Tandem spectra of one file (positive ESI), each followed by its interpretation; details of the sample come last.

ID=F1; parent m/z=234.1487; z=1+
216.1384	100 C14H18NO+ loss of H2O
234.1487	99 C14H20NO2+ (precursor)
188.1429	52 C13H18N+ loss of CH2O2
193.9308	30
113.9638	17
211.9404	15
84.9603	9
188.9245	7
210.9507	6
98.9756	6
175.1120	5 C12H15O+ loss of C2H5NO
131.9744	4
107.0856	4
224.1378	4
159.1044	4
99.9861	3
101.0597	3
Assignment: The ion is C14H20NO2+. tR 3.1 min.

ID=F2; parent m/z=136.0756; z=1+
91.0542	100 C7H7+ loss of CH3NO
136.0757	61 C8H10NO+ (precursor)
119.0491	58 C8H7O+ loss of NH3
92.0575	4
118.0652	4 C8H8N+ loss of H2O
Assignment: The ion is C8H10NO+. Possibly formed in the source. tR 0.4 min.

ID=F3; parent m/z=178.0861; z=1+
132.0807	100 C9H10N+ loss of CH2O2
178.0859	11 C10H12NO2+ (precursor)
155.9744	8
119.0491	6 C8H7O+ loss of C2H5NO
133.0840	5
88.0215	3
Assignment: C10H12NO2+; most likely C10H11NO2 as [M+H]+. No structure assigned. tR 2.7 min.
Candidates for C10H11NO2 [M+H]+, with the chance of each: 1,2,3,4-Tetrahydroisoquinoline-3-carboxylic acid, O=C(O)C1Cc2ccccc2CN1 0.12; O=C(O)C1NCCc2ccccc21 0.03; none of these 0.85

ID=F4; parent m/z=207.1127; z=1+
190.0862	100 C11H12NO2+ loss of NH3
84.9598	53
162.0912	24 C10H12NO+ loss of CH3NO
125.9863	15
143.9967	14
134.0600	14 C8H8NO+ loss of C3H7NO
175.0629	7
133.0524	7
102.9702	6
191.0896	5
184.9692	4
120.0806	4 C8H10N+ loss of C3H5NO2
Assignment: The ion is C11H15N2O2+. Another ion of the same compound would help confirm this. tR 0.6 min.

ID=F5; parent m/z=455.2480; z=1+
89.0598	100 C4H9O2+
133.0855	59 C6H13O3+
87.0441	58 C4H7O2+
99.0440	44 C5H7O2+
111.0439	38 C6H7O2+
69.0338	26 C4H5O+
155.0700	16 C8H11O3+
83.0492	11 C5H7O+
131.0699	9 C6H11O3+
372.1158	8
73.0284	7 C3H5O2+
125.0589	7 C7H9O2+
Assignment: The ion is C20H39O11+. tR 2.6 min.

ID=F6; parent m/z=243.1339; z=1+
86.0966	100 C5H12N+
138.0914	78 C8H12NO+
197.1284	77 C10H17N2O2+ loss of CH2O2
84.0445	73 C4H6NO+
132.1018	43 C6H14NO2+
129.0659	36 C5H9N2O2+
112.0368	29
243.1343	24 C11H19N2O4+ (precursor)
84.0810	12 C5H10N+
224.0896	10
201.1237	10
84.9597	8
98.9842	8
130.0859	8 C6H12NO2+
153.0520	8
201.9249	8
110.0966	8
225.1627	6
56.9652	6
203.0524	6
121.9579	6
203.0217	6
114.1450	5
70.0652	5 C4H8N+
88.9471	5
Assignment: Level 3: related to the [M+H]+ ion of Pyroglutamylvaline, CC(C)C(NC(=O)C1CCC(=O)N1)C(=O)O, with +CH2 (+14.0157 Da). Formula C11H18N2O4, [M+H]+. The formula is firmer than the structure. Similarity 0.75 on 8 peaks. tR 0.6 min.

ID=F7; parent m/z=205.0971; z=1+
188.0707	100 C11H10NO2+ loss of NH3
146.0598	89 C9H8NO+ loss of C2H5NO
205.0969	55 C11H13N2O2+ (precursor)
173.0702	43 C10H9N2O+ loss of CH4O
139.9819	22
144.0803	11 C10H10N+ loss of CH3NO2
159.0919	11 C10H11N2+ loss of CH2O2
116.0528	10
163.9400	8
84.9596	8
176.0136	7
141.9781	7
128.9506	6
170.0613	5
121.1010	5 C9H13+ loss of C2N2O2
Assignment: The ion is C11H13N2O2+. Class: Indoles and derivatives. tR 1.3 min.

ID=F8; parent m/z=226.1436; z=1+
109.1011	100 C8H13+
76.0395	37 C2H6NO2+
123.1169	36 C9H15+
84.9596	25
180.1382	19 C11H18NO+ loss of CH2O2
226.1433	18 C12H20NO3+ (precursor)
81.0700	17 C6H9+
69.0702	14 C5H9+
151.1111	9 C10H15O+ loss of C2H5NO2
143.9965	8
107.0856	7 C8H11+
67.0545	7 C5H7+
163.0023	7
125.9862	7
170.0806	6 C8H12NO3+ loss of C4H8
208.1333	6 C12H18NO2+ loss of H2O
95.0856	6 C7H11+
162.0069	6
168.1012	5 C9H14NO2+ loss of C3H6O
124.0755	5 C7H10NO+
158.0806	5 C7H12NO3+ loss of C5H8
133.1013	5 C10H13+ loss of C2H7NO3
161.9693	5
144.9915	4
55.0546	4
149.0952	4
137.0955	4
163.1115	4
116.1423	3
Assignment: The ion is C12H20NO3+. Class: Carboxylic acids and derivatives. tR 2.6 min.

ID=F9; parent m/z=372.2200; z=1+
117.0545	100 C5H9O3+
89.0597	44
133.0858	30
59.0496	19 C3H7O+
177.1124	11
103.0751	9 C5H11O2+
161.0807	5 C7H13O4+
355.1964	5
103.0388	5 C4H7O3+
87.0440	3
Assignment: Level 4: C19H33NO4S | [M+H]+. tR 2.7 min.

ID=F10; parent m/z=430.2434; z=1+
216.1231	100 C10H18NO4+
123.1167	26 C9H15+
159.0652	26 C7H11O4+
430.2433	22 C21H36NO8+ (precursor)
115.0389	12 C5H7O3+
81.0700	8 C6H9+
84.0809	7 C5H10N+
102.0913	6 C5H12NO+
99.0441	5 C5H7O2+
176.0916	5 C7H14NO4+
217.1263	4
242.1387	4
Assignment: The ion is C21H36NO8+. Class: Carboxylic acids and derivatives. tR 3.1 min.

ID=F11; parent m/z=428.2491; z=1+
89.0599	100 C4H9O2+
99.0441	56 C5H7O2+
411.2228	45 C18H35O10+ loss of NH3
133.0861	42 C6H13O3+
155.0702	35 C8H11O3+
87.0442	33 C4H7O2+
69.0339	27 C4H5O+
217.1074	13 C10H17O5+
83.0495	12 C5H7O+
111.0441	10 C6H7O2+
173.0812	10 C8H13O4+
261.1344	8
125.0598	7 C7H9O2+
73.0290	7 C3H5O2+
129.0547	7 C6H9O3+
132.9074	6
Assignment: C18H38NO10+; most likely C18H34O10 as [M+NH4]+. No structure assigned. tR 2.4 min.

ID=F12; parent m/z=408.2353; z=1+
408.2353	100 C18H30N7O4+ (precursor)
380.2405	59 C17H30N7O3+ loss of CO
70.0655	42 C4H8N+
195.1131	23 C10H15N2O2+
157.1083	22 C6H13N4O+
112.0870	17 C5H10N3+
351.2137	14 C16H27N6O3+ loss of C2H3NO
237.1347	12 C11H17N4O2+
126.0548	12 C6H8NO2+
252.1340	11 C12H18N3O3+
254.1609	11 C11H20N5O2+
169.1086	11 C7H13N4O+
381.2460	9
98.0602	9 C5H8NO+
212.1389	5 C10H18N3O2+
127.0867	5 C6H11N2O+
209.1395	5 C10H17N4O+
115.0866	5 C5H11N2O+
363.2136	5 C17H27N6O3+ loss of CH3NO
167.1185	4 C9H15N2O+
124.0859	4 C6H10N3+
308.2151	3
140.0817	3 C6H10N3O+
224.1389	3 C11H18N3O2+
151.1236	3 C9H15N2+
391.2044	3
84.0446	2
Assignment: C18H30N7O4+; most likely C18H29N7O4 as [M+H]+. No structure assigned. Class: Carboxylic acids and derivatives. tR 2.2 min.
Candidates for C18H29N7O4 [M+H]+, with the chance of each: N=C(N)NCCCC1NC(=O)C2CCCN2C(=O)C2CCCN2C(=O)CNC1=O (in silico) 0.14; N=C(N)NCCCC1NC(=O)CNC(=O)C2CCCN2C(=O)C2CCCN2C1=O (in silico) 0.05; none of these 0.81

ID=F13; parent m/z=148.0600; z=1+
84.0445	100 C4H6NO+ loss of CH2O2 + H2O
130.0498	28 C5H8NO3+ loss of H2O
102.0549	27 C4H8NO2+ loss of CH2O2
84.0809	13
119.0491	5
130.0862	5
130.9663	5
97.0076	4
148.0604	4 C5H10NO4+ (precursor)
89.9399	4
85.0477	3
107.9504	3
Assignment: Neutral formula C5H9NO4 ([M+H]+); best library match glutamic acid, SMILES NC(CCC(=O)O)C(=O)O. Belongs to Organic acids and derivatives / Carboxylic acids and derivatives. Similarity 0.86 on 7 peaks. tR 0.4 min.

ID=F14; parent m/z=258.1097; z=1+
104.1069	100 C5H14NO+
140.0681	18
258.1099	14 C8H21NO6P+ (precursor)
124.9998	10 C2H6O4P+
154.9691	10
184.0733	7 C5H15NO4P+ loss of C3H6O2
86.0965	7 C5H12N+
217.0683	6
Assignment: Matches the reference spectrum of Glycero-3-phosphocholine. Formula C8H21NO6P, ion [M]+, structure C[N+](C)(C)CCOP(=O)(O)OCC(O)CO. No standard was run, so an isomer is possible. (Lipids and lipid-like molecules > Glycerophospholipids). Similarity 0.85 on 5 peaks. tR 0.3 min.

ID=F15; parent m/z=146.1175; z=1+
100.1120	100 C6H14N+ loss of CH2O2
123.9643	32
122.0192	25
128.9506	14
64.9276	6
84.0445	5 C4H6NO+ loss of C3H10O
124.0149	5
83.0856	5 C6H11+ loss of CH5NO2
84.0809	4 C5H10N+ loss of C2H6O2
130.0498	4
105.9540	4
121.9661	3
101.1153	3
Assignment: The ion is C7H16NO2+. Class: Carboxylic acids and derivatives. tR 0.7 min.

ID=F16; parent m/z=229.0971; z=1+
229.0972	100 C13H13N2O2+ (precursor)
211.0863	19 C13H11N2O+ loss of H2O
160.0757	10 C10H10NO+ loss of C3H3NO
211.1257	3
169.0764	3 C11H9N2+ loss of C2H4O2
99.9295	2
84.9595	2
113.9636	2
89.0152	2
84.0585	2
Assignment: The ion is C13H13N2O2+. tR 1.9 min.
Candidates for C13H12N2O2 [M+H]+, with the chance of each: CC(=O)C1=NCCc2c1[nH]c1cc(O)ccc21 (in silico) 0.10; none of these 0.90

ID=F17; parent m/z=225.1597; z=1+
70.0654	100 C4H8N+
110.0964	82 C7H12N+
116.0705	64 C5H10NO2+
225.1606	38 C12H21N2O2+ (precursor)
162.1276	20 C11H16N+ loss of CH5NO2
190.1219	9 C12H16NO+ loss of H2O + NH3
68.0498	7 C4H6N+
84.9597	6
143.9962	3
Assignment: The ion is C12H21N2O2+. Class: Carboxylic acids and derivatives. tR 2.9 min.

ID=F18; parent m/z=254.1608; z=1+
195.1128	100 C10H15N2O2+ loss of CH5N3
254.1610	100 C11H20N5O2+ (precursor)
103.0753	29 C5H11O2+
59.0496	26 C3H7O+
89.0598	23
194.1296	17 C10H16N3O+ loss of CH4N2O
167.1177	8 C9H15N2O+ loss of C2H5N3O
133.0858	5
70.0655	5 C4H8N+
237.1322	4
147.1016	3
Assignment: The ion is C11H20N5O2+. Class: Carboxylic acids and derivatives. tR 2.2 min.

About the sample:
Organism: Mus musculus
MS platform: Q Exactive
Material: serum
Treatment: control (no sleep deprivation)
Method: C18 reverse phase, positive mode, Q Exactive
Strain: C57BL/6N
Health: healthy
Extract: methanol-water (4:1)
Project: ONR Primary - plasma
Keywords: sleep, GNPS, plasma, metabolomics
